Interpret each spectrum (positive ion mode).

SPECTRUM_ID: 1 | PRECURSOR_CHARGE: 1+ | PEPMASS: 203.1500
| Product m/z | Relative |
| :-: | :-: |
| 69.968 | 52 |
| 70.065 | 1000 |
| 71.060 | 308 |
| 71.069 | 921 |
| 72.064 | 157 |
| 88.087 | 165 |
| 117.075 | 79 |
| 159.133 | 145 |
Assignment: Ion C8H19N4O2+, likely [M+H]+ of C8H18N4O2; structure open. Confidence 0.97. RT 15.0 min. Energy setting: 53.
Peaks: 70.065 C4H8N+; 71.060 C3H7N2+; 88.087 C3H10N3+
Structure candidates for C8H18N4O2 [M+H]+, most likely first: 0.38 Symmetric dimethylarginine, CN=C(NC)NCCCC(N)C(=O)O; 0.05 C[N+](C)=C(N)NCCCC(N)C(=O)[O-]; 0.57 none of these

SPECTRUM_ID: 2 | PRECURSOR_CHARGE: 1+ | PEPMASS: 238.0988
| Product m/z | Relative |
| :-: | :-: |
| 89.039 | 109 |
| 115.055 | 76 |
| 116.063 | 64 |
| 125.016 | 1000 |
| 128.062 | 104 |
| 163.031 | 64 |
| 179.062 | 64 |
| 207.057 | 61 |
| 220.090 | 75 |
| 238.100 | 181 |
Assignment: Ketamine, C13H16ClNO, [M+H]+, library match (level 2). SMILES CNC1(c2ccccc2Cl)CCCCC1=O. RT 15.3 min. Energy setting: 53.
Peaks: 89.039 C7H5+; 115.055 C9H7+; 125.016 C7H6Cl+ chlorobenzyl; 128.062 C10H8+•; 163.031 C10H8Cl+ (loss of C3H9NO); 238.100 C13H17ClNO+ precursor

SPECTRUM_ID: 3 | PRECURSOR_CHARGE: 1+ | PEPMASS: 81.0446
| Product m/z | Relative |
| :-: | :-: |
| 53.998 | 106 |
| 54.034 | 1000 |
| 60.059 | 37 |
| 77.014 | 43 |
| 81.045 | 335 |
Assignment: Ion formula C4H5N2+; adduct and structure open. Confidence 0.99. RT 15.4 min. Energy setting: 53.
Peaks: 54.034 C3H4N+ (loss of HCN); 81.045 C4H5N2+ precursor
Structure candidates for C4H4N2 [M+H]+, most likely first: 0.08 Pyrimidine, c1cncnc1; 0.08 Pyrazine, c1cnccn1; 0.84 none of these

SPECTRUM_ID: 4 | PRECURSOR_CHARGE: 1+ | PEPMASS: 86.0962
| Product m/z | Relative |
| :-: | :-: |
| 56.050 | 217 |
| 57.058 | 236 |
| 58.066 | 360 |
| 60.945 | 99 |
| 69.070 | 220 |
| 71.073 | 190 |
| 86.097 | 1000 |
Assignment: Ion formula C5H12N+; adduct and structure open. Confidence 1.00. RT 15.4 min. Energy setting: 53.
Peaks: 56.050 C3H6N+ (loss of C2H6); 58.066 C3H8N+ (loss of C2H4); 69.070 C5H9+ (loss of NH3); 86.097 C5H12N+ precursor

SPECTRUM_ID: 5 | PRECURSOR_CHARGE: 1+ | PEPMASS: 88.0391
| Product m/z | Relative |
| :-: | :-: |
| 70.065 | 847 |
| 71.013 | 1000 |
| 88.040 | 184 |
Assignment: Ion formula C3H6NO2+; adduct and structure open. Confidence 0.99. RT 15.4 min. Energy setting: 53.
Peaks: 71.013 C3H3O2+ (loss of NH3); 88.040 C3H6NO2+ precursor

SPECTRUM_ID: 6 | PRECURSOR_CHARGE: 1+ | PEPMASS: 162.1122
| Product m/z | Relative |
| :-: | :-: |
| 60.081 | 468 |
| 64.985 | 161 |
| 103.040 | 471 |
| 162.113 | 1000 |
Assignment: Ion formula C7H16NO3+; adduct and structure open. Confidence 1.00. RT 15.4 min. Energy setting: 53.
Peaks: 60.081 C3H10N+; 103.040 C4H7O3+ (loss of C3H9N); 162.113 C7H16NO3+ precursor

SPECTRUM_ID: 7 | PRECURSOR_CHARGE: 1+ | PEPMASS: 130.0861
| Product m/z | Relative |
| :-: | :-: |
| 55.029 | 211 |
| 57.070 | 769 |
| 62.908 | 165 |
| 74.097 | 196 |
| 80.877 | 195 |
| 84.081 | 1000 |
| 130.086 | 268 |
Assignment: Ion formula C6H12NO2+; adduct and structure open. May be an in-source fragment. Confidence 1.00. RT 15.6 min. Energy setting: 53.
Peaks: 57.070 C4H9+ (loss of C2H3NO2); 74.097 C4H12N+ (loss of C2O2); 84.081 C5H10N+ (loss of CH2O2); 130.086 C6H12NO2+ precursor

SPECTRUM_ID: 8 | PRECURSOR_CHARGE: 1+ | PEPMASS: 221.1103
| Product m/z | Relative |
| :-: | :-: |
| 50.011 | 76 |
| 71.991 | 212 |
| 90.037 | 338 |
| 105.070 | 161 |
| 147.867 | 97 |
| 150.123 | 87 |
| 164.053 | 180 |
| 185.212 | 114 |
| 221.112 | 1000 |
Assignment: Xylazine, Cc1cccc(C)c1NC1=NCCCS1 or a close isomer (C12H16N2S, [M+H]+). Confidence 0.91. RT 15.6 min. Energy setting: 53.
Peaks: 71.991 C2H2NS+; 90.037 C3H8NS+; 105.070 C8H9+; 164.053 C9H10NS+ (loss of C3H7N); 221.112 C12H17N2S+ precursor
Structure candidates for C12H16N2S [M+H]+, most likely first: 0.45 Xylazine, Cc1cccc(C)c1NC1=NCCCS1; 0.55 none of these

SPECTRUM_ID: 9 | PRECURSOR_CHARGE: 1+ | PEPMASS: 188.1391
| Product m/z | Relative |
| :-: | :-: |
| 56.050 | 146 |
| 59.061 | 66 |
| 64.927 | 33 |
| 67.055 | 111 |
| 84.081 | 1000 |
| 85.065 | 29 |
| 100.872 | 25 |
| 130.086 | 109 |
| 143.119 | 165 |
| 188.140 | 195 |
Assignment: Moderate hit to NIL, CC(N)=NCCCCC(N)C(=O)O; C8H17N3O2 as [M+H]+. The formula is firmer than the structure. RT 15.6 min. Energy setting: 53.
Peaks: 59.061 C2H7N2+; 67.055 C5H7+; 84.081 C5H10N+; 85.065 C5H9O+; 130.086 C6H12NO2+ (loss of C2H6N2); 143.119 C7H15N2O+ (loss of CH3NO); 188.140 C8H18N3O2+ precursor

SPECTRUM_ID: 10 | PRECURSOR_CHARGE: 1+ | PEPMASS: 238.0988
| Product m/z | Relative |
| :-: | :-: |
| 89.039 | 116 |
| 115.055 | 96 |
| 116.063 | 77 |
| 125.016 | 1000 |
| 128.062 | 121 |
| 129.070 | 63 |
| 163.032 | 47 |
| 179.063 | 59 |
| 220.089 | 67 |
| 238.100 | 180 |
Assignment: C13H16ClNO, seen as [M+H]+. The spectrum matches Ketamine, C1CCCC(=O)C1(NC)c1ccccc1Cl (MSI level 2). RT 15.7 min. Energy setting: 53.
Peaks: 89.039 C7H5+; 115.055 C9H7+; 125.016 C7H6Cl+ chlorobenzyl; 128.062 C10H8+•; 129.070 C10H9+; 163.032 C10H8Cl+ (loss of C3H9NO); 238.100 C13H17ClNO+ precursor

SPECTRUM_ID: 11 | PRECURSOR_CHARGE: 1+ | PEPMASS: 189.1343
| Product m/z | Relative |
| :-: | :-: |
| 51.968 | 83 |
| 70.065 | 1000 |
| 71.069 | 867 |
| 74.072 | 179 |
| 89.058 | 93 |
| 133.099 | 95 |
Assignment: Ion C7H17N4O2+, likely [M+H]+ of C7H16N4O2; structure open. Confidence 0.99. RT 15.7 min. Energy setting: 53.
Peaks: 70.065 C4H8N+; 133.099 C5H13N2O2+ (loss of C2H4N2)
Structure candidates for C7H16N4O2 [M+H]+, most likely first: 0.38 Targinine, CNC(=N)NCCCC(N)C(=O)O; 0.13 N(5)-methyl-arginine, CN(CCCC(N)C(=O)O)C(=N)N; 0.49 none of these

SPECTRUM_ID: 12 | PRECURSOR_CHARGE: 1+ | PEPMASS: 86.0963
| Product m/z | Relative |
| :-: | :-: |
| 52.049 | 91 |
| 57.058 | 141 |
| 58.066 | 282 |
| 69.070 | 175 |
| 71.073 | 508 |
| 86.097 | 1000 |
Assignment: Ion formula C5H12N+; adduct and structure open. Confidence 0.99. RT 15.8 min. Energy setting: 53.
Peaks: 58.066 C3H8N+ (loss of C2H4); 69.070 C5H9+ (loss of NH3); 86.097 C5H12N+ precursor
Structure candidates, most likely first: 0.27 2-ethyl-1-methylaziridine, CCC1CN1C as [M+H]+; 0.08 pent-1-en-2-amine, C=C(N)CCC as [M+H]+; 0.07 methanidyl-methyl-prop-2-enylazanium, C=CC[NH+]([CH2-])C as [M+H]+; 0.05 n,n,n-trimethylethenaminium, C=C[N+](C)(C)C as [M]+; 0.53 none of these

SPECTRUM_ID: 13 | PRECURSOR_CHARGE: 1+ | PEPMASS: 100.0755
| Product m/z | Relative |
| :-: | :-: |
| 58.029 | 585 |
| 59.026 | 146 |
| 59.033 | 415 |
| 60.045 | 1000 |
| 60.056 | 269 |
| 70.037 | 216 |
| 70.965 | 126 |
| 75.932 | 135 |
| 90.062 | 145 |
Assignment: Ion formula C5H10NO+; adduct and structure open. Confidence 1.00. RT 15.9 min. Energy setting: 53.
Peaks: 58.029 C2H4NO+ (loss of C3H6); 60.045 C2H6NO+ (loss of C3H4)

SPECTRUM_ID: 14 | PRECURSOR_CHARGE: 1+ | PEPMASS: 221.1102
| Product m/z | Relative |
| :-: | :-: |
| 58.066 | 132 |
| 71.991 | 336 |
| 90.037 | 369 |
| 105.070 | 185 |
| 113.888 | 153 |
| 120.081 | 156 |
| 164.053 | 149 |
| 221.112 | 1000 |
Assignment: C12H16N2S, [M+H]+: Xylazine or an isomer (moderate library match). Cc1cccc(C)c1NC1=NCCCS1. RT 16.0 min. Energy setting: 53.
Peaks: 58.066 C3H8N+; 71.991 C2H2NS+; 90.037 C3H8NS+; 105.070 C8H9+; 120.081 C8H10N+; 164.053 C9H10NS+ (loss of C3H7N); 221.112 C12H17N2S+ precursor

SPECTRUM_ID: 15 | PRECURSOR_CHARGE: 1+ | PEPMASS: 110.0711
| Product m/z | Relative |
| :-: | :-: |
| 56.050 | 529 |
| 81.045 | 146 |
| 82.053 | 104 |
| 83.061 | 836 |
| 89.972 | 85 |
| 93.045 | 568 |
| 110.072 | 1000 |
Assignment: Ion formula C5H8N3+; adduct and structure open. May be an in-source fragment. Confidence 1.00. RT 16.0 min. Energy setting: 53.
Peaks: 56.050 C3H6N+ (loss of C2H2N2); 81.045 C4H5N2+ (loss of CH3N); 83.061 C4H7N2+ (loss of HCN); 93.045 C5H5N2+ (loss of NH3); 110.072 C5H8N3+ precursor

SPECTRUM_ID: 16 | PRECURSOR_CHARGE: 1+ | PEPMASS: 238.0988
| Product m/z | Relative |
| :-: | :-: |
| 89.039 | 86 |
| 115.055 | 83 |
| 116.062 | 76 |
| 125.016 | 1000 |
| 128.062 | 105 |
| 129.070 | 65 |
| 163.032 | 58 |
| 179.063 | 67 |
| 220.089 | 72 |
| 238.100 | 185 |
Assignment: Level 2: Ketamine | C13H16ClNO | [M+H]+ | CNC1(c2ccccc2Cl)CCCCC1=O. RT 16.1 min. Energy setting: 53.
Peaks: 89.039 C7H5+; 115.055 C9H7+; 125.016 C7H6Cl+ chlorobenzyl; 128.062 C10H8+•; 129.070 C10H9+; 163.032 C10H8Cl+ (loss of C3H9NO); 238.100 C13H17ClNO+ precursor

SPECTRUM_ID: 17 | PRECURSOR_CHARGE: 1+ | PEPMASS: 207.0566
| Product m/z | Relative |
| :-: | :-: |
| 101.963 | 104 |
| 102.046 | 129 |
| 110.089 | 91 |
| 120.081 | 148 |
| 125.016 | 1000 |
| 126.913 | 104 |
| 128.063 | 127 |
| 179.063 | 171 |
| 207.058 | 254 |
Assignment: The ion is best explained as C12H12ClO+. RT 16.2 min. Energy setting: 53.
Peaks: 102.046 C8H6+•; 125.016 C7H6Cl+ (loss of C5H6O); 128.063 C10H8+•; 179.063 C11H12Cl+ (loss of CO); 207.058 C12H12ClO+ precursor

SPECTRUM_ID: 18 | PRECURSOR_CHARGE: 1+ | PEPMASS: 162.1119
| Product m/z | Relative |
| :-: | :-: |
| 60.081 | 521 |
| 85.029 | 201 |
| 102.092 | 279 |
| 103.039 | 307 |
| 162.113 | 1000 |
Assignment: Ion formula C7H16NO3+; adduct and structure open. Confidence 1.00. RT 16.2 min. Energy setting: 53.
Peaks: 60.081 C3H10N+; 85.029 C4H5O2+ (loss of C3H11NO); 102.092 C5H12NO+ (loss of C2H4O2); 103.039 C4H7O3+ (loss of C3H9N); 162.113 C7H16NO3+ precursor

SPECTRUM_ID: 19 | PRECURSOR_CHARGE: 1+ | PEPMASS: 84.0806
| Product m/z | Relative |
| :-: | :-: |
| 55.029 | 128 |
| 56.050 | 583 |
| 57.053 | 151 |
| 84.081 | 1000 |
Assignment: Ion formula C5H10N+; adduct and structure open. May be an in-source fragment. Confidence 1.00. RT 16.2 min. Energy setting: 53.
Peaks: 56.050 C3H6N+ (loss of C2H4); 84.081 C5H10N+ precursor

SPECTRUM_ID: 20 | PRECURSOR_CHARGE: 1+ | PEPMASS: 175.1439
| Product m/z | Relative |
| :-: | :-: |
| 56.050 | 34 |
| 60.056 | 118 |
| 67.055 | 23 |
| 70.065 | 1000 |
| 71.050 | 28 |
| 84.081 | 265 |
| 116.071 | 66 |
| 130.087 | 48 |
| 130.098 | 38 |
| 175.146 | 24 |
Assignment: Ion formula C8H19N2O2+; adduct and structure open. Confidence 1.00. RT 16.3 min. Energy setting: 53.
Peaks: 70.065 C4H8N+; 84.081 C5H10N+ (loss of C3H9NO2); 116.071 C5H10NO2+ (loss of C3H9N); 130.087 C6H12NO2+ (loss of C2H7N); 175.146 C8H19N2O2+ precursor

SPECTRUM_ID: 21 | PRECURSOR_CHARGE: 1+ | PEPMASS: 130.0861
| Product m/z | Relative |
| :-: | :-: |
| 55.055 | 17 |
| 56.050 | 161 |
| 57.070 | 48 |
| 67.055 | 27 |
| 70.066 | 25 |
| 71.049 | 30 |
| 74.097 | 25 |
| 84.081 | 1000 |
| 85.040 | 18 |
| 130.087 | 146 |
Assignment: Ion C6H12NO2+, likely [M+H]+ of C6H11NO2; structure open. Class: Carboxylic acids and derivatives. Confidence 0.97. RT 16.4 min. Energy setting: 53.
Peaks: 56.050 C3H6N+ (loss of C3H6O2); 57.070 C4H9+ (loss of C2H3NO2); 84.081 C5H10N+ (loss of CH2O2); 130.087 C6H12NO2+ precursor
Structure candidates for C6H11NO2 [M+H]+, most likely first: 0.08 Pipecolic acid, O=C(O)C1CCCCN1; 0.04 2-iminohexanoic acid, CCCCC(=N)C(=O)O; 0.88 none of these

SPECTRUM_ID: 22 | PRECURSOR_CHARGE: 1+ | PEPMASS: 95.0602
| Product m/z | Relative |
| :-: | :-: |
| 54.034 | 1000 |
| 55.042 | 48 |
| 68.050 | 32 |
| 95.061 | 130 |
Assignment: Ion formula C5H7N2+; adduct and structure open. Confidence 1.00. RT 16.4 min. Energy setting: 53.
Peaks: 54.034 C3H4N+ (loss of C2H3N); 95.061 C5H7N2+ precursor

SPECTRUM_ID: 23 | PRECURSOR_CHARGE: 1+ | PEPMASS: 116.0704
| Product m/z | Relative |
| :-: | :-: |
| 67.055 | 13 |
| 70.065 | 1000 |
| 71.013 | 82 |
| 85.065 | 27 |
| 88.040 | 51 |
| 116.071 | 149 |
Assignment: Ion C5H10NO2+, likely [M+H]+ of C5H9NO2; structure open. Confidence 0.88. RT 16.4 min. Energy setting: 53.
Peaks: 70.065 C4H8N+ (loss of CH2O2); 71.013 C3H3O2+ (loss of C2H7N); 88.040 C3H6NO2+ (loss of C2H4); 116.071 C5H10NO2+ precursor
Structure candidates for C5H9NO2 [M+H]+, most likely first: 0.20 Proline, O=C(O)C1CCCN1; 0.80 none of these

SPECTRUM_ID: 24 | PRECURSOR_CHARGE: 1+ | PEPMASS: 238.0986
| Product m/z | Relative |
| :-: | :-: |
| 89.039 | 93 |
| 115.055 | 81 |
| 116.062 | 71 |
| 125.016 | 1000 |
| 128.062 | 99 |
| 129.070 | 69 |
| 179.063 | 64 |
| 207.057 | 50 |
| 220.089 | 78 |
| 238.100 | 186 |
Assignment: Level 2: Ketamine | C13H16ClNO | [M+H]+ | CNC1(c2ccccc2Cl)CCCCC1=O. RT 16.5 min. Energy setting: 53.
Peaks: 89.039 C7H5+; 115.055 C9H7+; 125.016 C7H6Cl+ chlorobenzyl; 129.070 C10H9+; 238.100 C13H17ClNO+ precursor

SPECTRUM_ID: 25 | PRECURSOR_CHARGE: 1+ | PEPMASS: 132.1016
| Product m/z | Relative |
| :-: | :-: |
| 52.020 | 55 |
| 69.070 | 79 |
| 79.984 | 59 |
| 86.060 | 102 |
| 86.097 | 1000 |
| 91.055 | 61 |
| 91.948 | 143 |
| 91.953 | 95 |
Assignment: Ion C6H14NO2+, likely [M+H]+ of C6H13NO2; structure open. Class: Carboxylic acids and derivatives. Confidence 0.95. RT 16.5 min. Energy setting: 53.
Peaks: 69.070 C5H9+ (loss of CH5NO2); 86.060 C4H8NO+ (loss of C2H6O); 86.097 C5H12N+ (loss of CH2O2)
Structure candidates for C6H13NO2 [M+H]+, most likely first: 0.30 Leucine, CC(C)CC(N)C(=O)O; 0.70 none of these

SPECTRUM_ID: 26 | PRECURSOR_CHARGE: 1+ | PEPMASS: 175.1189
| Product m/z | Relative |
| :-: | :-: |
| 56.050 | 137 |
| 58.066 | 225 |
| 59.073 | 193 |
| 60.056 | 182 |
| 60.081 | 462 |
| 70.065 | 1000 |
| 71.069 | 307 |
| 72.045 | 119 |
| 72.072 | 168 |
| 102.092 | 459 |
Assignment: Ion formula C6H15N4O2+; adduct and structure open. Confidence 1.00. RT 16.6 min. Energy setting: 53.
Peaks: 56.050 C3H6N+; 58.066 C3H8N+; 60.081 C3H10N+; 70.065 C4H8N+; 72.045 C3H6NO+; 102.092 C5H12NO+ (loss of CH3N3O)
Structure candidates for C6H15N4O2 [M]+, most likely first: 0.10 C[N+](C)(C)C(NC(=N)N)C(=O)O (in silico); 0.90 none of these

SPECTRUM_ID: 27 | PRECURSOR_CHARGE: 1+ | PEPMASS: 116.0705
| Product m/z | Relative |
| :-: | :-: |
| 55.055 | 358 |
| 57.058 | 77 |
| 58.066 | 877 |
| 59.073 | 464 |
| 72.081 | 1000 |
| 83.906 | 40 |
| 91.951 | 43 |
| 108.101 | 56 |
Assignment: Ion formula C5H10NO2+; adduct and structure open. May be an in-source fragment. Confidence 1.00. RT 16.7 min. Energy setting: 53.
Peaks: 55.055 C4H7+ (loss of CH3NO2); 58.066 C3H8N+ (loss of C2H2O2); 72.081 C4H10N+ (loss of CO2)

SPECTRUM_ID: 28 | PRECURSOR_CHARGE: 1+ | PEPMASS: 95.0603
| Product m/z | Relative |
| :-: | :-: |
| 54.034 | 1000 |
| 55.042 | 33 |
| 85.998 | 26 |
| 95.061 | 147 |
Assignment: Ion formula C5H7N2+; adduct and structure open. Confidence 0.97. RT 16.7 min. Energy setting: 53.
Peaks: 54.034 C3H4N+ (loss of C2H3N); 95.061 C5H7N2+ precursor

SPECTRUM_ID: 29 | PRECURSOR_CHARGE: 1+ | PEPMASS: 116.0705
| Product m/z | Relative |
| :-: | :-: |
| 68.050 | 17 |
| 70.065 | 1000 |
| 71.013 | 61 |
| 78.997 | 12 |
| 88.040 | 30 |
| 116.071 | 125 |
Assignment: Ion formula C5H10NO2+; adduct and structure open. May be an in-source fragment. Confidence 1.00. RT 16.7 min. Energy setting: 53.
Peaks: 70.065 C4H8N+ (loss of CH2O2); 71.013 C3H3O2+ (loss of C2H7N); 116.071 C5H10NO2+ precursor

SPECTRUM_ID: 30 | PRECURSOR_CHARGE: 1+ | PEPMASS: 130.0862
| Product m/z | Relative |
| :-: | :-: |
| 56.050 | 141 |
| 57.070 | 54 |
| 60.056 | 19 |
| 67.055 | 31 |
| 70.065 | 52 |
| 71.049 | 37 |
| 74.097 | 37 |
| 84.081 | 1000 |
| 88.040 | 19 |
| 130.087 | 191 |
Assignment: Ion formula C6H12NO2+; adduct and structure open. Class: Carboxylic acids and derivatives. Confidence 1.00. RT 16.7 min. Energy setting: 53.
Peaks: 56.050 C3H6N+ (loss of C3H6O2); 57.070 C4H9+ (loss of C2H3NO2); 70.065 C4H8N+ (loss of C2H4O2); 84.081 C5H10N+ (loss of CH2O2); 130.087 C6H12NO2+ precursor

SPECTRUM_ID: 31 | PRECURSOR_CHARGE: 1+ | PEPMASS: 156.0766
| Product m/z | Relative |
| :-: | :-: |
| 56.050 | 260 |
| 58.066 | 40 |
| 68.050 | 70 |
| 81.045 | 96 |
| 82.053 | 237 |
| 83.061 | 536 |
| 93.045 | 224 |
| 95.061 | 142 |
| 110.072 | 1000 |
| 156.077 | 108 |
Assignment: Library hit: histidine; C6H9N3O2; [M+H]+; NC(Cc1c[nH]cn1)C(=O)O. RT 16.7 min. Energy setting: 53.
Peaks: 56.050 C3H6N+; 68.050 C4H6N+ (loss of C2H4N2O2); 81.045 C4H5N2+ from *Cc1c[nH]cn1; 83.061 C4H7N2+ from *Cc1c[nH]cn1; 93.045 C5H5N2+ (loss of CH5NO2); 95.061 C5H7N2+ (loss of CH3NO2); 110.072 C5H8N3+ histidine immonium; 156.077 C6H10N3O2+ precursor

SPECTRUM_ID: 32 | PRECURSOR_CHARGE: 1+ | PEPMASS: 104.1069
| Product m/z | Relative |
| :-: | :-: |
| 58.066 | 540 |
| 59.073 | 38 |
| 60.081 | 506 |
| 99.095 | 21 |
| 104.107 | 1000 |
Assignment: Choline, C[N+](C)(C)CCO; C5H14NO, [M]+. No standard was run. Confidence 0.92. RT 16.8 min. Energy setting: 53.
Peaks: 58.066 C3H8N+ dimethyliminium; 60.081 C3H10N+ protonated trimethylamine; 104.107 C5H14NO+ precursor
Structure candidates for C5H14NO [M]+, most likely first: 0.92 Choline, C[N+](C)(C)CCO; 0.08 none of these

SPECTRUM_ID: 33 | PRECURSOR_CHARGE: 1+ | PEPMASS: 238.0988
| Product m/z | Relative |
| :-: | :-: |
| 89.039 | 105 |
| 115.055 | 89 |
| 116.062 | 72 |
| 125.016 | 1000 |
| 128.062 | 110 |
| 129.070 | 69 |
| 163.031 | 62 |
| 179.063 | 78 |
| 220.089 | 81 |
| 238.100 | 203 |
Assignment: Putatively Ketamine (C13H16ClNO, [M+H]+): O=C1CCCCC1(NC)c1ccccc1Cl. RT 16.8 min. Energy setting: 53.
Peaks: 89.039 C7H5+; 115.055 C9H7+; 125.016 C7H6Cl+ chlorobenzyl; 128.062 C10H8+•; 129.070 C10H9+; 163.031 C10H8Cl+ (loss of C3H9NO); 238.100 C13H17ClNO+ precursor

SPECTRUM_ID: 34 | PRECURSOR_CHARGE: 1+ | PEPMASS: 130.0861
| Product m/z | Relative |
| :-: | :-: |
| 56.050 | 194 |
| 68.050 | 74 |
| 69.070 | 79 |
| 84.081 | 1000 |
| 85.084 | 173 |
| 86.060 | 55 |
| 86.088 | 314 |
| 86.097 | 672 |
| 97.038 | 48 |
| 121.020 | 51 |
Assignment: Ion C6H12NO2+, likely [M+H]+ of C6H11NO2; structure open. Confidence 0.99. RT 16.8 min. Energy setting: 53.
Peaks: 56.050 C3H6N+ (loss of C3H6O2); 68.050 C4H6N+ (loss of C2H6O2); 69.070 C5H9+ (loss of CH3NO2); 84.081 C5H10N+ (loss of CH2O2); 86.060 C4H8NO+ (loss of C2H4O); 86.097 C5H12N+ (loss of CO2)
Structure candidates for C6H11NO2 [M+H]+, most likely first: 0.16 Pipecolic acid, O=C(O)C1CCCCN1; 0.04 2-iminohexanoic acid, CCCCC(=N)C(=O)O; 0.04 1-Piperidine carboxylic acid, O=C(O)N1CCCCC1; 0.03 2-imino-3-methylpentanoic acid, CCC(C)C(=N)C(=O)O; 0.73 none of these

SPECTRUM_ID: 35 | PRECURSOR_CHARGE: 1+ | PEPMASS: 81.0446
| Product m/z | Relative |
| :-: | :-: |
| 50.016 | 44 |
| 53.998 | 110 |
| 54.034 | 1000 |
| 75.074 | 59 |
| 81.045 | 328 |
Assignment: Ion C4H5N2+, likely [M+H]+ of C4H4N2; structure open. Confidence 0.97. RT 16.9 min. Energy setting: 53.
Peaks: 54.034 C3H4N+ (loss of HCN); 81.045 C4H5N2+ precursor
Structure candidates for C4H4N2 [M+H]+, most likely first: 0.07 Pyrimidine, c1cncnc1; 0.07 Pyrazine, c1cnccn1; 0.03 Pyridazine, c1ccnnc1; 0.83 none of these

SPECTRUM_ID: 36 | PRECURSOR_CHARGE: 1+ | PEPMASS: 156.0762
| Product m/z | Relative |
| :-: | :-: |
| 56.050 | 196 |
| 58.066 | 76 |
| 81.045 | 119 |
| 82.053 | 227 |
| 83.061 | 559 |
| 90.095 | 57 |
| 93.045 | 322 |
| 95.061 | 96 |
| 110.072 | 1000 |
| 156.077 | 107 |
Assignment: [M+H]+, C6H9N3O2, NC(Cc1c[nH]cn1)C(=O)O, histidine [level 2]. RT 16.9 min. Energy setting: 53.
Peaks: 56.050 C3H6N+; 81.045 C4H5N2+ from *Cc1c[nH]cn1; 83.061 C4H7N2+ from *Cc1c[nH]cn1; 93.045 C5H5N2+ (loss of CH5NO2); 95.061 C5H7N2+ (loss of CH3NO2); 110.072 C5H8N3+ histidine immonium; 156.077 C6H10N3O2+ precursor

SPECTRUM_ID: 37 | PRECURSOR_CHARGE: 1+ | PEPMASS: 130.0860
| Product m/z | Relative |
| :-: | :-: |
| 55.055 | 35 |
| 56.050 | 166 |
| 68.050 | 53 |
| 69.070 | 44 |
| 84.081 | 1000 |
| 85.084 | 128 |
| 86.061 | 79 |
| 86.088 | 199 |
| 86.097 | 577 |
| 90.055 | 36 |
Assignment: Ion formula C6H12NO2+; adduct and structure open. Confidence 1.00. RT 16.9 min. Energy setting: 53.
Peaks: 56.050 C3H6N+ (loss of C3H6O2); 68.050 C4H6N+ (loss of C2H6O2); 69.070 C5H9+ (loss of CH3NO2); 84.081 C5H10N+ (loss of CH2O2); 86.061 C4H8NO+ (loss of C2H4O); 86.097 C5H12N+ (loss of CO2)

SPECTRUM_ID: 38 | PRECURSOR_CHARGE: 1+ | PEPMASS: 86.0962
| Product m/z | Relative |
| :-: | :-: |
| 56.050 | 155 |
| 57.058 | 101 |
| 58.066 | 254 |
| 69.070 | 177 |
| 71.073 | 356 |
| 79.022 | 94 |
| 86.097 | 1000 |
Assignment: Ion formula C5H12N+; adduct and structure open. Confidence 1.00. RT 17.0 min. Energy setting: 53.
Peaks: 56.050 C3H6N+ (loss of C2H6); 58.066 C3H8N+ (loss of C2H4); 69.070 C5H9+ (loss of NH3); 86.097 C5H12N+ precursor

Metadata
Sample origin: Rattus norvegicus
Mass spectrometer: Thermo Q Exactive Orbitrap
Material: serum
Treatment: fluoxetine
Dose: 15 mg/kg/day
Time: 3 weeks treatment
Health: control (group housed)
Sample: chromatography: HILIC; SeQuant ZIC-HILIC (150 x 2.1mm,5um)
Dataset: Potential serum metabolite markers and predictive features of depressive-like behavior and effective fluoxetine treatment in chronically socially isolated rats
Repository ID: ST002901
